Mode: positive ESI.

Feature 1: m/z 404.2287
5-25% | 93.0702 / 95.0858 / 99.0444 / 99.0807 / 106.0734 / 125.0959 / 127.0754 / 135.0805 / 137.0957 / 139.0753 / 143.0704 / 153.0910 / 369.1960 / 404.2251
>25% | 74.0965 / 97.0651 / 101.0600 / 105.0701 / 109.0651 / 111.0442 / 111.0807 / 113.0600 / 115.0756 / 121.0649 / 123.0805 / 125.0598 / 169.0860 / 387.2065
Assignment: Composition C19H34NO8+; not identified further. Eluted at 4.8 min.
Assigned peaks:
  404.2251: precursor
  169.0860: C9H13O3+
  153.0910: C9H13O2+
  143.0704: C7H11O3+
  139.0753: C8H11O2+
  137.0957: C9H13O+
  135.0805: C9H11O+
  127.0754: C7H11O2+
  125.0959: C8H13O+
  125.0598: C7H9O2+
  123.0805: C8H11O+
  121.0649: C8H9O+
  115.0756: C6H11O2+
  113.0600: C6H9O2+
  111.0807: C7H11O+
  111.0442: C6H7O2+
  109.0651: C7H9O+
  105.0701: C8H9+
  101.0600: C5H9O2+
  99.0807: C6H11O+
  99.0444: C5H7O2+
  97.0651: C6H9O+
  95.0858: C7H11+
  93.0702: C7H9+

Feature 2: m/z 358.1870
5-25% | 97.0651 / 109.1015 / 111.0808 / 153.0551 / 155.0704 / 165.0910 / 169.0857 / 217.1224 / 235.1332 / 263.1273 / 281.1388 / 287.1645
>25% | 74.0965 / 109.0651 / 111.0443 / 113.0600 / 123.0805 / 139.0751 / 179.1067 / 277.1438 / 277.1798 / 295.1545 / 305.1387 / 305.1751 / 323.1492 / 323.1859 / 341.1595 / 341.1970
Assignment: Composition C17H28NO7+; not identified further. Eluted at 4.8 min.
Assigned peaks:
  341.1595: C17H25O7+ (NH3 lost)
  323.1492: C17H23O6+ (H2O + NH3 lost)
  305.1387: C17H21O5+ (2 H2O + NH3 lost)
  295.1545: C16H23O5+ (CH5NO2 lost)
  281.1388: C15H21O5+ (C2H7NO2 lost)
  277.1438: C16H21O4+ (CH7NO3 lost)
  263.1273: C15H19O4+ (C2H9NO3 lost)
  235.1332: C14H19O3+ (C3H9NO4 lost)
  217.1224: C14H17O2+ (C3H11NO5 lost)
  179.1067: C11H15O2+ (C6H13NO5 lost)
  169.0857: C9H13O3+ (C8H15NO4 lost)
  165.0910: C10H13O2+ (C7H15NO5 lost)
  155.0704: C8H11O3+
  153.0551: C8H9O3+
  139.0751: C8H11O2+
  123.0805: C8H11O+
  113.0600: C6H9O2+
  111.0808: C7H11O+
  111.0443: C6H7O2+
  109.1015: C8H13+
  109.0651: C7H9O+
  97.0651: C6H9O+

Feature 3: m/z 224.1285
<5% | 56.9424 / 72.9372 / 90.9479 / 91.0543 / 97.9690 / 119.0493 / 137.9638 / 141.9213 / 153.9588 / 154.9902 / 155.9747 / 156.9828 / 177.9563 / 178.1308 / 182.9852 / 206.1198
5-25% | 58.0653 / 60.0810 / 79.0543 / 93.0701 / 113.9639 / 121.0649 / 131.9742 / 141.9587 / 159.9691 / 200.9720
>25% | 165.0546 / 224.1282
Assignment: Composition C12H18NO3+; not identified further. Eluted at 4.8 min.
Assigned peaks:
  224.1282: precursor
  165.0546: C9H9O3+ (C3H9N lost)
  121.0649: C8H9O+ (C4H9NO2 lost)
  119.0493: C8H7O+ (C4H11NO2 lost)
  93.0701: C7H9+ (C5H9NO3 lost)
  91.0543: C7H7+ (C5H11NO3 lost)
  79.0543: C6H7+ (C6H11NO3 lost)
  60.0810: C3H10N+ (C9H8O3 lost)
  58.0653: C3H8N+ (C9H10O3 lost)

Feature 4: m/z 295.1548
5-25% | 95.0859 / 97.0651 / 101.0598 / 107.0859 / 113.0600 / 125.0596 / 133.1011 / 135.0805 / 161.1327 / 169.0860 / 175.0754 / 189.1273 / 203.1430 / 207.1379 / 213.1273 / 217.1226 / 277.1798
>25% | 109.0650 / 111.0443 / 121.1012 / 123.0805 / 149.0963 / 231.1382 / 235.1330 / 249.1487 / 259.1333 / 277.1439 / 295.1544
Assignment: Ion formula probably C16H23O5+. Eluted at 4.9 min.
Assigned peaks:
  295.1544: precursor
  277.1439: C16H21O4+ (H2O lost)
  259.1333: C16H19O3+ (2 H2O lost)
  249.1487: C15H21O3+ (CH2O2 lost)
  235.1330: C14H19O3+ (C2H4O2 lost)
  231.1382: C15H19O2+ (CH2O2 + H2O lost)
  217.1226: C14H17O2+ (C2H6O3 lost)
  213.1273: C15H17O+ (CH6O4 lost)
  207.1379: C13H19O2+ (C3H4O3 lost)
  203.1430: C14H19O+ (C2H4O4 lost)
  189.1273: C13H17O+ (C3H6O4 lost)
  175.0754: C11H11O2+ (C5H12O3 lost)
  169.0860: C9H13O3+ (C7H10O2 lost)
  161.1327: C12H17+ (C4H6O5 lost)
  149.0963: C10H13O+ (C6H10O4 lost)
  135.0805: C9H11O+ (C7H12O4 lost)
  133.1011: C10H13+ (C6H10O5 lost)
  125.0596: C7H9O2+ (C9H14O3 lost)
  123.0805: C8H11O+ (C8H12O4 lost)
  121.1012: C9H13+ (C7H10O5 lost)
  113.0600: C6H9O2+ (C10H14O3 lost)
  111.0443: C6H7O2+ (C10H16O3 lost)
  109.0650: C7H9O+ (C9H14O4 lost)
  107.0859: C8H11+ (C8H12O5 lost)
  101.0598: C5H9O2+ (C11H14O3 lost)
  97.0651: C6H9O+ (C10H14O4 lost)
  95.0859: C7H11+

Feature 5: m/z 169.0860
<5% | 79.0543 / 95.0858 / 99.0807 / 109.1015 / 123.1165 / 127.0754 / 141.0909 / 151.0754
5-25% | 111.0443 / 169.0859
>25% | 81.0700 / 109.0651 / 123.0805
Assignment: Composition C9H13O3+; not identified further. Eluted at 4.9 min.
Assigned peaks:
  169.0859: precursor
  141.0909: C8H13O2+ (CO lost)
  127.0754: C7H11O2+ (C2H2O lost)
  123.0805: C8H11O+ (CH2O2 lost)
  111.0443: C6H7O2+ (C3H6O lost)
  109.0651: C7H9O+ (C2H4O2 lost)
  81.0700: C6H9+ (C3H4O3 lost)

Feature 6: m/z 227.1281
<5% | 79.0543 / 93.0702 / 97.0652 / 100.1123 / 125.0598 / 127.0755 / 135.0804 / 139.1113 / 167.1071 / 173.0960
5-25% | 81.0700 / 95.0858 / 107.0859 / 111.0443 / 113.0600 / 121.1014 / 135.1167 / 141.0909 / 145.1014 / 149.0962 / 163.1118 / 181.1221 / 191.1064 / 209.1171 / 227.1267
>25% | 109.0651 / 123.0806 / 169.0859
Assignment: Composition C12H19O4+; not identified further. Eluted at 4.9 min.
Assigned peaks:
  227.1267: precursor
  209.1171: C12H17O3+ (H2O lost)
  191.1064: C12H15O2+ (2 H2O lost)
  181.1221: C11H17O2+ (CH2O2 lost)
  169.0859: C9H13O3+ (C3H6O lost)
  163.1118: C11H15O+ (CH2O2 + H2O lost)
  149.0962: C10H13O+ (C2H6O3 lost)
  145.1014: C11H13+ (CH6O4 lost)
  141.0909: C8H13O2+ (C4H6O2 lost)
  135.1167: C10H15+ (C2H4O4 lost)
  135.0804: C9H11O+ (C3H8O3 lost)
  123.0806: C8H11O+ (C4H8O3 lost)
  121.1014: C9H13+ (C3H6O4 lost)
  113.0600: C6H9O2+ (C6H10O2 lost)
  111.0443: C6H7O2+ (C6H12O2 lost)
  109.0651: C7H9O+ (C5H10O3 lost)
  107.0859: C8H11+ (C4H8O4 lost)
  95.0858: C7H11+ (C5H8O4 lost)
  81.0700: C6H9+ (C6H10O4 lost)

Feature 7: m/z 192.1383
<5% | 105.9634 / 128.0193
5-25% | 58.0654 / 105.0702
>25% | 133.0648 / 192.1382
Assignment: Composition C12H18NO+; not identified further. Eluted at 4.9 min.
Structure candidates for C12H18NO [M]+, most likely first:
  (4-acetylphenyl)methyl-trimethylazanium, CC(=O)c1ccc(C[N+](C)(C)C)cc1 0.30
  not listed 0.70
Assigned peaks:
  192.1382: precursor
  133.0648: C9H9O+ (C3H9N lost)
  105.0702: C8H9+ (C4H9NO lost)
  58.0654: C3H8N+ (C9H10O lost)

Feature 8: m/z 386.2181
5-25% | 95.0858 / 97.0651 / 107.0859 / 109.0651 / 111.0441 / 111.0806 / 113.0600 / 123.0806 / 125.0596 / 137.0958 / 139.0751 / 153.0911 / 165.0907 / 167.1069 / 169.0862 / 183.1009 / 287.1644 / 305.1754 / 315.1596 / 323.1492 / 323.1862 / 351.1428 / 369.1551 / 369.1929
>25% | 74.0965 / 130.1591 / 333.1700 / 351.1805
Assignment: Composition C19H32NO7+; not identified further. Eluted at 4.9 min.
Assigned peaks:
  369.1929: C19H29O7+ (NH3 lost)
  351.1805: C19H27O6+ (H2O + NH3 lost)
  333.1700: C19H25O5+ (2 H2O + NH3 lost)
  323.1862: C18H27O5+ (CH5NO2 lost)
  323.1492: C17H23O6+ (C2H9NO lost)
  315.1596: C19H23O4+ (H9NO3 lost)
  305.1754: C18H25O4+ (CH7NO3 lost)
  287.1644: C18H23O3+ (CH9NO4 lost)
  183.1009: C10H15O3+
  169.0862: C9H13O3+
  167.1069: C10H15O2+
  165.0907: C10H13O2+
  153.0911: C9H13O2+
  139.0751: C8H11O2+
  137.0958: C9H13O+
  125.0596: C7H9O2+
  123.0806: C8H11O+
  113.0600: C6H9O2+
  111.0806: C7H11O+
  111.0441: C6H7O2+
  109.0651: C7H9O+
  107.0859: C8H11+
  97.0651: C6H9O+
  95.0858: C7H11+

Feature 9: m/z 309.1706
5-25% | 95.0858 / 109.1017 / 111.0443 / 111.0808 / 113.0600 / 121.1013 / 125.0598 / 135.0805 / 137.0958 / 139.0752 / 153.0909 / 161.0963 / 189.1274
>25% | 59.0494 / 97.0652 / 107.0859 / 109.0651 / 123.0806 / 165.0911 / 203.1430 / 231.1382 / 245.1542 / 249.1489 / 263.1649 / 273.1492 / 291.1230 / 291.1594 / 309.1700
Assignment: Composition C17H25O5+; not identified further. Eluted at 4.9 min.
Structure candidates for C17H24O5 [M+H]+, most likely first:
  CC(=O)C1=C(C)C2CCC(C)C3CCC4(C)OOC23C(O1)O4 0.15
  C=CCC1C(=O)OC2OC3(C)CCC4C(C)CCC1C24OO3 0.05
  CC12CC3OC34C(C)(C)OC(=O)CCC4(C)C1CCC(=O)O2 0.03
  not listed 0.77
Assigned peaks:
  309.1700: precursor
  291.1594: C17H23O4+ (H2O lost)
  273.1492: C17H21O3+ (2 H2O lost)
  263.1649: C16H23O3+ (CH2O2 lost)
  249.1489: C15H21O3+ (C2H4O2 lost)
  245.1542: C16H21O2+ (CH2O2 + H2O lost)
  231.1382: C15H19O2+ (C2H6O3 lost)
  203.1430: C14H19O+ (C3H6O4 lost)
  189.1274: C13H17O+ (C4H8O4 lost)
  165.0911: C10H13O2+ (C7H12O3 lost)
  161.0963: C11H13O+ (C6H12O4 lost)
  153.0909: C9H13O2+ (C8H12O3 lost)
  139.0752: C8H11O2+ (C9H14O3 lost)
  137.0958: C9H13O+ (C8H12O4 lost)
  135.0805: C9H11O+ (C8H14O4 lost)
  125.0598: C7H9O2+ (C10H16O3 lost)
  123.0806: C8H11O+ (C9H14O4 lost)
  121.1013: C9H13+ (C8H12O5 lost)
  113.0600: C6H9O2+ (C11H16O3 lost)
  111.0808: C7H11O+ (C10H14O4 lost)
  111.0443: C6H7O2+ (C11H18O3 lost)
  109.1017: C8H13+
  109.0651: C7H9O+
  107.0859: C8H11+
  97.0652: C6H9O+
  95.0858: C7H11+
  59.0494: C3H7O+

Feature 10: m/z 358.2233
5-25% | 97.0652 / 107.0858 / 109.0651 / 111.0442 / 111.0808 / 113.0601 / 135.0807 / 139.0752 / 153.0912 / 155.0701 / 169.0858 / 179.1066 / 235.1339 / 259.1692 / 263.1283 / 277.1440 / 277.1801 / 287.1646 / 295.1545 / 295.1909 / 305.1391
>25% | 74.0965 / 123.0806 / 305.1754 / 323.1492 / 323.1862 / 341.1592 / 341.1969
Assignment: Composition C18H32NO6+; not identified further. Eluted at 4.9 min.
Assigned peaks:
  341.1969: C18H29O6+ (NH3 lost)
  323.1862: C18H27O5+ (H2O + NH3 lost)
  305.1754: C18H25O4+ (2 H2O + NH3 lost)
  295.1909: C17H27O4+ (CH5NO2 lost)
  295.1545: C16H23O5+ (C2H9NO lost)
  287.1646: C18H23O3+ (H9NO3 lost)
  277.1801: C17H25O3+ (CH7NO3 lost)
  277.1440: C16H21O4+ (C2H11NO2 lost)
  263.1283: C15H19O4+ (C3H13NO2 lost)
  259.1692: C17H23O2+ (CH9NO4 lost)
  179.1066: C11H15O2+ (C7H17NO4 lost)
  169.0858: C9H13O3+ (C9H19NO3 lost)
  155.0701: C8H11O3+
  153.0912: C9H13O2+
  139.0752: C8H11O2+
  135.0807: C9H11O+
  123.0806: C8H11O+
  113.0601: C6H9O2+
  111.0808: C7H11O+
  111.0442: C6H7O2+
  109.0651: C7H9O+
  107.0858: C8H11+
  97.0652: C6H9O+

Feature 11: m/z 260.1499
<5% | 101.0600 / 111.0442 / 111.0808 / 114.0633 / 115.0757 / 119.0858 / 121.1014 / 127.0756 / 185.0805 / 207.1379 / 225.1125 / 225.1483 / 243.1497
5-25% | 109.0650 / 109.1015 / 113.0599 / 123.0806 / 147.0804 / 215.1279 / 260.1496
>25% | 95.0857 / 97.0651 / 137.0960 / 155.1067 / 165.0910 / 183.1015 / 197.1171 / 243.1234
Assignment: Composition C12H22NO5+; not identified further. Eluted at 4.9 min.
Assigned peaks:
  260.1496: precursor
  243.1234: C12H19O5+ (NH3 lost)
  225.1125: C12H17O4+ (H2O + NH3 lost)
  215.1279: C11H19O4+ (CH3NO lost)
  197.1171: C11H17O3+ (CH5NO2 lost)
  183.1015: C10H15O3+ (C2H7NO2 lost)
  165.0910: C10H13O2+ (C2H9NO3 lost)
  155.1067: C9H15O2+ (C3H7NO3 lost)
  147.0804: C10H11O+ (C2H11NO4 lost)
  137.0960: C9H13O+ (C3H9NO4 lost)
  123.0806: C8H11O+ (C4H11NO4 lost)
  115.0757: C6H11O2+ (C6H11NO3 lost)
  113.0599: C6H9O2+ (C6H13NO3 lost)
  111.0808: C7H11O+ (C5H11NO4 lost)
  109.1015: C8H13+ (C4H9NO5 lost)
  109.0650: C7H9O+ (C5H13NO4 lost)
  97.0651: C6H9O+ (C6H13NO4 lost)
  95.0857: C7H11+ (C5H11NO5 lost)

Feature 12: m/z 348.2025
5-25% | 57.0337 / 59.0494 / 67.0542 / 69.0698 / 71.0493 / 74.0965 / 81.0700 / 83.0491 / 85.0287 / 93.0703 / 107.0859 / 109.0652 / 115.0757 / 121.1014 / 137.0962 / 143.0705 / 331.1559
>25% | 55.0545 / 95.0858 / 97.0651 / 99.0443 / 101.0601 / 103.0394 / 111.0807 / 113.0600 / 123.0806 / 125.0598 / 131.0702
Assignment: Composition C16H30NO7+; not identified further. Eluted at 4.9 min.
Assigned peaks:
  143.0705: C7H11O3+
  137.0962: C9H13O+
  131.0702: C6H11O3+
  125.0598: C7H9O2+
  123.0806: C8H11O+
  121.1014: C9H13+
  115.0757: C6H11O2+
  113.0600: C6H9O2+
  111.0807: C7H11O+
  109.0652: C7H9O+
  107.0859: C8H11+
  103.0394: C4H7O3+
  101.0601: C5H9O2+
  99.0443: C5H7O2+
  97.0651: C6H9O+
  95.0858: C7H11+
  93.0703: C7H9+
  85.0287: C4H5O2+
  83.0491: C5H7O+
  81.0700: C6H9+
  71.0493: C4H7O+
  69.0698: C5H9+
  67.0542: C5H7+
  59.0494: C3H7O+
  57.0337: C3H5O+
  55.0545: C4H7+

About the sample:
Species named by the depositors: Cyanobacteria
MS platform: Q Exactive
Study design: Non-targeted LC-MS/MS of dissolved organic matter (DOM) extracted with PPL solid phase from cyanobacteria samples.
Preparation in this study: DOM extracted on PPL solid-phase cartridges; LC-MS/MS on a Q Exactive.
Extract: PPL solid phase extraction
Material: dissolved organic matter PPL extract
Title: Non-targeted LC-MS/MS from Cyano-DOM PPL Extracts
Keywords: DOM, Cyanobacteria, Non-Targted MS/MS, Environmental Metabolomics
